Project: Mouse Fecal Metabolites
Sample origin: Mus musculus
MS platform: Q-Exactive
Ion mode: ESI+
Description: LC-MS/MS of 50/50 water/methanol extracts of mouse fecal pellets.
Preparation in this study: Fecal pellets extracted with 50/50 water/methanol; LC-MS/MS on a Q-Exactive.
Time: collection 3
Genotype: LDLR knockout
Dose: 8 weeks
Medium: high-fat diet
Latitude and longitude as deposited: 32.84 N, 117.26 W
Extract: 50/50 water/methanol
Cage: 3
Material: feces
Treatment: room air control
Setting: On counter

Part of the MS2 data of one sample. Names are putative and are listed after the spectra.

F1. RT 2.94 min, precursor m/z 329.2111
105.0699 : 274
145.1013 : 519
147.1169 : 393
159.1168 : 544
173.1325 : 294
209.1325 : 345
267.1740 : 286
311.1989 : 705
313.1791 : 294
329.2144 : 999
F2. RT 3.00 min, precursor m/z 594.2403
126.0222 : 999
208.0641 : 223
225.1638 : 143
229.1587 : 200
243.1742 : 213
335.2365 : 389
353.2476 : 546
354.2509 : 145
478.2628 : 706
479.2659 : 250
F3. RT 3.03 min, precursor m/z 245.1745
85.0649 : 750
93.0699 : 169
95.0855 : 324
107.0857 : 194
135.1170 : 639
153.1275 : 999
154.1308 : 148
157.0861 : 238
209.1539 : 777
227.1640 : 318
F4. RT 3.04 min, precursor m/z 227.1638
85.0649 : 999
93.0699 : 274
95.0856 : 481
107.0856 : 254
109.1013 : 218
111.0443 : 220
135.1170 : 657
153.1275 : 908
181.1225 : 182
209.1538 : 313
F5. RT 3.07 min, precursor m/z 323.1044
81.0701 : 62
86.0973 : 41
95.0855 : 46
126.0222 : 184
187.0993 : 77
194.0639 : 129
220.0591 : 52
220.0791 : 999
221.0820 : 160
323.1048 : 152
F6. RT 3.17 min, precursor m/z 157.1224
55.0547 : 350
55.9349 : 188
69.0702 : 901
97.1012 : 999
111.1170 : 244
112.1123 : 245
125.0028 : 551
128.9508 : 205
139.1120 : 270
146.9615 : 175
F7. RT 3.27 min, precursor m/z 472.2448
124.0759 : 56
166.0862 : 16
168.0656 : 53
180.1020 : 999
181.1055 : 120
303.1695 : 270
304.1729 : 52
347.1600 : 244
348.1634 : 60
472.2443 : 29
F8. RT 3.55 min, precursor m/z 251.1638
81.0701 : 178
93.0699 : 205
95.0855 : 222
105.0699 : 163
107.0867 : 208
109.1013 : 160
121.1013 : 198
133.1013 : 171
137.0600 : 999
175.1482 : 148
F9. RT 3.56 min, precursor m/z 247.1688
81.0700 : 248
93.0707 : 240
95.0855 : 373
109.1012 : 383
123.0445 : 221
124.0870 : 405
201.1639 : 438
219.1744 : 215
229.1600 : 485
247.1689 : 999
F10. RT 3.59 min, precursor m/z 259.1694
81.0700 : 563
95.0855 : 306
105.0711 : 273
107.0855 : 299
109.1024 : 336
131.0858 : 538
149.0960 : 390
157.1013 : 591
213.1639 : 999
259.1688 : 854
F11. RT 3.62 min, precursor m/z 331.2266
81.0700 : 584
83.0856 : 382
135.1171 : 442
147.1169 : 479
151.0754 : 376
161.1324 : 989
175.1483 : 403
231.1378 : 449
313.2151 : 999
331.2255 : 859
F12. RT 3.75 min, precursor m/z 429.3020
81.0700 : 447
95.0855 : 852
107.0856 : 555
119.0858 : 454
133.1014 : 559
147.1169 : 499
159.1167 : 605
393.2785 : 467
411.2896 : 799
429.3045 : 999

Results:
F1 (329.2111): Composition C21H29O3+; not identified further.
Peak assignments: m/z 329.2144 C21H29O3+ (precursor); m/z 313.1791 C20H25O3+; m/z 311.1989 C21H27O2+; m/z 267.1740 C19H23O+; m/z 209.1325 C16H17+; m/z 173.1325 C13H17+; m/z 159.1168 C12H15+; m/z 147.1169 C11H15+; m/z 145.1013 C11H13+; m/z 105.0699 C8H9+
F2 (594.2403): Likely formula C26H43NO10S2 ([M+H]+, ion C26H44NO10S2+).
Peak assignments: m/z 353.2476 C24H33O2+; m/z 335.2365 C24H31O+; m/z 243.1742 C17H23O+; m/z 229.1587 C16H21O+; m/z 225.1638 C17H21+; m/z 208.0641 C7H14NO4S+; m/z 126.0222 C2H8NO3S+
Possible structures for C26H43NO10S2 [M+H]+ (probability): 0.08 CC(CCC(=O)NCCS(=O)(=O)O)C1CCC2C3C(OS(=O)(=O)O)CC4CC(=O)CCC4(C)C3CC(O)C12C (in silico); 0.07 CC(CCC(=O)NCCS(=O)(=O)O)C1CCC2C3C(O)C=C4CC(OS(=O)(=O)O)CCC4(C)C3CC(O)C12C; 0.06 CC(CCC(=O)NCCS(=O)(=O)O)C1CCC2C3C(O)CC4CC(=O)CCC4(C)C3CC(OS(=O)(=O)O)C12C (in silico); 0.79 something else
F3 (245.1745): Likely formula C13H24O4 ([M+H]+, ion C13H25O4+).
Peak assignments: m/z 227.1640 C13H23O3+; m/z 209.1539 C13H21O2+; m/z 157.0861 C8H13O3+; m/z 153.1275 C10H17O+; m/z 135.1170 C10H15+; m/z 107.0857 C8H11+; m/z 95.0855 C7H11+; m/z 93.0699 C7H9+; m/z 85.0649 C5H9O+
Possible structures for C13H24O4 [M+H]+ (probability): 0.07 Brassylic acid, O=C(O)CCCCCCCCCCCC(=O)O; 0.04 Trihomononactic acid, CCCC(O)C(C)C1CCC(C(C)C(=O)O)O1; 0.89 something else
F4 (227.1638): Composition C13H23O3+; not identified further. Possibly an in-source product of F3.
Peak assignments: m/z 209.1538 C13H21O2+; m/z 181.1225 C11H17O2+; m/z 153.1275 C10H17O+; m/z 135.1170 C10H15+; m/z 111.0443 C6H7O2+; m/z 109.1013 C8H13+; m/z 107.0856 C8H11+; m/z 95.0856 C7H11+; m/z 93.0699 C7H9+; m/z 85.0649 C5H9O+
F5 (323.1044): No confident match or formula.
F6 (157.1224): Likely formula C9H16O2 ([M+H]+, ion C9H17O2+).
Peak assignments: m/z 139.1120 C9H15O+; m/z 111.1170 C8H15+; m/z 97.1012 C7H13+; m/z 69.0702 C5H9+; m/z 55.0547 C4H7+
Possible structures for C9H16O2 [M+H]+ (probability): 0.47 Delta-nonalactone, CCCCC1CCCC(=O)O1; 0.08 3-Methyl-4-octanolide, CCCCC1OC(=O)CC1C; 0.06 -Nonanolactone, CCCCCC1CCC(=O)O1; 0.04 5-butyl-3-methyloxolan-2-one, CCCCC1CC(C)C(=O)O1; 0.04 7-propyloxepan-2-one, CCCC1CCCCC(=O)O1; 0.31 something else
F7 (472.2448): Not annotated.
F8 (251.1638): Likely formula C15H22O3 ([M+H]+, ion C15H23O3+).
Peak assignments: m/z 175.1482 C13H19+; m/z 137.0600 C8H9O2+; m/z 133.1013 C10H13+; m/z 121.1013 C9H13+; m/z 109.1013 C8H13+; m/z 107.0867 C8H11+; m/z 105.0699 C8H9+; m/z 95.0855 C7H11+; m/z 93.0699 C7H9+; m/z 81.0701 C6H9+
F9 (247.1688): Composition C16H23O2+; not identified further.
Peak assignments: m/z 247.1689 C16H23O2+ (precursor); m/z 229.1600 C16H21O+; m/z 219.1744 C15H23O+; m/z 201.1639 C15H21+; m/z 123.0445 C7H7O2+; m/z 109.1012 C8H13+; m/z 95.0855 C7H11+; m/z 93.0707 C7H9+; m/z 81.0700 C6H9+
F10 (259.1694): Composition C17H23O2+; not identified further.
Peak assignments: m/z 259.1688 C17H23O2+ (precursor); m/z 213.1639 C16H21+; m/z 157.1013 C12H13+; m/z 149.0960 C10H13O+; m/z 131.0858 C10H11+; m/z 107.0855 C8H11+; m/z 105.0711 C8H9+; m/z 95.0855 C7H11+; m/z 81.0700 C6H9+
Possible structures for C17H22O2 [M+H]+ (probability): 0.14 CC1(C(=O)O)CCCC2(C)c3ccccc3CCC12; 0.86 something else
F11 (331.2266): Composition C21H31O3+; not identified further. Class: Steroids and steroid derivatives.
Peak assignments: m/z 331.2255 C21H31O3+ (precursor); m/z 313.2151 C21H29O2+; m/z 231.1378 C15H19O2+; m/z 175.1483 C13H19+; m/z 161.1324 C12H17+; m/z 151.0754 C9H11O2+; m/z 147.1169 C11H15+; m/z 135.1171 C10H15+; m/z 83.0856 C6H11+; m/z 81.0700 C6H9+
F12 (429.3020): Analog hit: 3-Dehydrocholic acid | CC(CCC(=O)O)C1CCC2C3C(O)CC4CC(=O)CCC4(C)C3CC(O)C12C | [M+H-2H2O]+ | delta +58.0419 | +C3H6O. That gives C27H41O4+. The formula is firmer than the structure.
Peak assignments: m/z 429.3045 C27H41O4+ (precursor); m/z 411.2896 C27H39O3+; m/z 393.2785 C27H37O2+; m/z 159.1167 C12H15+; m/z 147.1169 C11H15+; m/z 133.1014 C10H13+; m/z 119.0858 C9H11+; m/z 107.0856 C8H11+; m/z 95.0855 C7H11+
